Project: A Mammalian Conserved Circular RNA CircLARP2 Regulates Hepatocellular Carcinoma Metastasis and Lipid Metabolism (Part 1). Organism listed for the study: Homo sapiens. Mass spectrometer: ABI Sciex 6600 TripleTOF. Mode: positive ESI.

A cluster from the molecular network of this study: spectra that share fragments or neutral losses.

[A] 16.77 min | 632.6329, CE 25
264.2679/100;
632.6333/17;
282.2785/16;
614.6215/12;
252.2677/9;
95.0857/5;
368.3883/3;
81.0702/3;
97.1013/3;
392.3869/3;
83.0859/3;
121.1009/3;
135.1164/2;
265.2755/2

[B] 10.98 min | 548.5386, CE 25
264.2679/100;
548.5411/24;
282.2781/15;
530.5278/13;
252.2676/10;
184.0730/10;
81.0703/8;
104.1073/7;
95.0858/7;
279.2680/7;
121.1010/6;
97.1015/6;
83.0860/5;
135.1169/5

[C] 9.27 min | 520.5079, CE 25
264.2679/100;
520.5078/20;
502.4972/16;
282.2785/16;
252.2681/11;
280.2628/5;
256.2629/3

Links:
C to A: +112.1250, +C8H16
B to A: +84.0943, +C6H12

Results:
A: Fragment formulas: 282.2785 C18H36NO+, 264.2679 C18H34N+, 95.0857 C7H11+. ceramide; Cer 18:1;O2/24:0; C42H83NO3; [M+H-H2O]+.
C: The ion is C34H66NO2+. Class: Sphingolipids.
B: [M+H-H2O]+ of Cer 18:1;O2/18:0, C36H71NO3 (rule-based lipid annotation).
